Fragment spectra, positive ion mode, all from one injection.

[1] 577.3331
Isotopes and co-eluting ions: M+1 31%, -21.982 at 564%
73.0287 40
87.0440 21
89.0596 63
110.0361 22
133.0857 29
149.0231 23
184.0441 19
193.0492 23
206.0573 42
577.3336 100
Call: C30H50NaO9+; most likely C30H50O9 as [M+Na]+. No structure assigned. Class: Steroids and steroid derivatives. Another ion of the same compound would help confirm this. It comes off at 12.1 min. CE 30.
Fragment ions: 73.0287 C3H5O2+; 87.0440 C4H7O2+; 89.0596 C4H9O2+; 110.0361 C6H6O2+•; 149.0231 C8H5O3+; 193.0492 C10H9O4+; 206.0573 C11H10O4+•; 577.3336 C30H50NaO9+ precursor

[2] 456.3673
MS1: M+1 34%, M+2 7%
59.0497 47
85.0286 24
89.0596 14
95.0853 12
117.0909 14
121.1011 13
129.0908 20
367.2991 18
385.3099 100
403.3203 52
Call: Ion formula C26H50NO5+; adduct and structure open. Class: Steroids and steroid derivatives. It comes off at 12.1 min. CE 30.
Fragment ions: 59.0497 C3H7O+; 85.0286 C4H5O2+; 95.0853 C7H11+; 117.0909 C6H13O2+; 121.1011 C9H13+; 129.0908 C7H13O2+; 367.2991 C26H39O+ (loss of H11NO4); 385.3099 C26H41O2+ (loss of H9NO3); 403.3203 C26H43O3+ (loss of 2 H2O + NH3)

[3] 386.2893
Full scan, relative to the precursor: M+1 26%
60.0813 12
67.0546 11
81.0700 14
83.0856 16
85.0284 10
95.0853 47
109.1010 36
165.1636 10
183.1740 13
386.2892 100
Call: Ion formula C21H40NO5+; adduct and structure open. Class: Fatty Acyls. It comes off at 12.1 min. CE 30.
Fragment ions: 60.0813 C3H10N+; 67.0546 C5H7+; 81.0700 C6H9+; 83.0856 C6H11+; 85.0284 C4H5O2+; 95.0853 C7H11+; 109.1010 C8H13+; 165.1636 C12H21+; 183.1740 C12H23O+; 386.2892 C21H40NO5+ precursor

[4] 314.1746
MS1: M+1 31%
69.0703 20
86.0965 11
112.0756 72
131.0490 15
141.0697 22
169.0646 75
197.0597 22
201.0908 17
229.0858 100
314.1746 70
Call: Ion formula C19H24NO3+; adduct and structure open. Class: Phenols. It comes off at 12.2 min. CE 30.
Fragment ions: 69.0703 C5H9+; 86.0965 C5H12N+; 112.0756 C6H10NO+; 131.0490 C9H7O+; 141.0697 C11H9+; 169.0646 C12H9O+; 197.0597 C13H9O2+; 201.0908 C13H13O2+; 229.0858 C14H13O3+ (loss of C5H11N); 314.1746 C19H24NO3+ precursor

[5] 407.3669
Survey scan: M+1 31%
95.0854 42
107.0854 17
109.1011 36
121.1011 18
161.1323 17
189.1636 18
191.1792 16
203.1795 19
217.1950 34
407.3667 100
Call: Ion formula C30H47+; adduct and structure open. It comes off at 12.2 min. CE 30.
Fragment ions: 95.0854 C7H11+; 107.0854 C8H11+; 109.1011 C8H13+; 121.1011 C9H13+; 161.1323 C12H17+; 189.1636 C14H21+; 191.1792 C14H23+; 203.1795 C15H23+; 217.1950 C16H25+; 407.3667 C30H47+ precursor

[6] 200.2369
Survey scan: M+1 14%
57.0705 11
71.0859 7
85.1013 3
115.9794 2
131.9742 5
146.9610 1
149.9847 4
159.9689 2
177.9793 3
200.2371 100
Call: Ion formula C13H30N+; adduct and structure open. Class: Organonitrogen compounds. It comes off at 12.3 min. CE 30.
Fragment ions: 57.0705 C4H9+; 71.0859 C5H11+; 85.1013 C6H13+; 200.2371 C13H30N+ precursor

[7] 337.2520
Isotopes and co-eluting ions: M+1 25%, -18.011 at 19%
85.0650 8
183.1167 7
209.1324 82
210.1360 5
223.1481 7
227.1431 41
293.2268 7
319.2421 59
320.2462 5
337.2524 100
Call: Tentative composition C24H33O+. It comes off at 12.3 min. CE 30.
Fragment ions: 85.0650 C5H9O+; 183.1167 C14H15+; 209.1324 C16H17+; 223.1481 C17H19+; 227.1431 C16H19O+; 293.2268 C22H29+ (loss of C2H4O); 319.2421 C24H31+ (loss of H2O); 337.2524 C24H33O+ precursor

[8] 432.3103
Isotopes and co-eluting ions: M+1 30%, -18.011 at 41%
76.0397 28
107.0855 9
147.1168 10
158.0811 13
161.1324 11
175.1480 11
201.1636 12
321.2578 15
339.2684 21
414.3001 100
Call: Ion formula C26H42NO4+; adduct and structure open. Class: Steroids and steroid derivatives. It comes off at 12.3 min. CE 30.
Fragment ions: 76.0397 C2H6NO2+; 107.0855 C8H11+; 147.1168 C11H15+; 158.0811 C7H12NO3+; 161.1324 C12H17+; 175.1480 C13H19+; 201.1636 C15H21+; 321.2578 C24H33+; 339.2684 C24H35O+ (loss of C2H7NO3); 414.3001 C26H40NO3+ (loss of H2O)

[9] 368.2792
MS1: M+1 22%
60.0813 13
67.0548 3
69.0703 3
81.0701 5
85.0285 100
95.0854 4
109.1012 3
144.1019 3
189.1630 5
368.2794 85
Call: [M+H]+ of CAR 14:2, C21H37NO4 (rule-based lipid annotation). It comes off at 12.3 min. CE 30.
Fragment ions: 60.0813 C3H10N+; 81.0701 C6H9+; 85.0285 C4H5O2+; 95.0854 C7H11+; 189.1630 C14H21+; 368.2794 C21H38NO4+ precursor

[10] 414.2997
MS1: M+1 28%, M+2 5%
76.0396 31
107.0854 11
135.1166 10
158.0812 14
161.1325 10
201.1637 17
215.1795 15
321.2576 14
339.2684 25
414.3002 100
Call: Ion formula C26H40NO3+; adduct and structure open. Class: Steroids and steroid derivatives. Possibly formed in the source. May be an in-source fragment of scan 8. It comes off at 12.3 min. CE 30.
Fragment ions: 76.0396 C2H6NO2+; 107.0854 C8H11+; 135.1166 C10H15+; 158.0812 C7H12NO3+; 161.1325 C12H17+; 201.1637 C15H21+; 215.1795 C16H23+; 321.2576 C24H33+ (loss of C2H7NO3); 339.2684 C24H35O+ (loss of C2H5NO2); 414.3002 C26H40NO3+ precursor

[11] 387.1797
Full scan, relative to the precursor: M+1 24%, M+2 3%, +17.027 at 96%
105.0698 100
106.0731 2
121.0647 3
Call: Ion formula C22H27O6+; adduct and structure open. It comes off at 12.3 min. CE 30.
Fragment ions: 105.0698 C8H9+

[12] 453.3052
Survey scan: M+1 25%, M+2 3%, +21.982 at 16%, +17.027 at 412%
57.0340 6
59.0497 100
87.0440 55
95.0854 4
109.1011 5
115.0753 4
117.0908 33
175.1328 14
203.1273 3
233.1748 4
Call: Tentative composition C22H45O9+. It comes off at 12.4 min. CE 30.
Fragment ions: 57.0340 C3H5O+; 59.0497 C3H7O+; 87.0440 C4H7O2+; 95.0854 C7H11+; 109.1011 C8H13+; 117.0908 C6H13O2+; 175.1328 C9H19O3+
Possible structures for C22H44O9 [M+H]+ (probability): CC(O)COC(C)COC(C)COC(C)COC(C)COC(C)COC(C)COC=O (in silico): 0.13; other: 0.87

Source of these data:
Instrument: Thermo Scientific Q Exactive Plus
MassIVE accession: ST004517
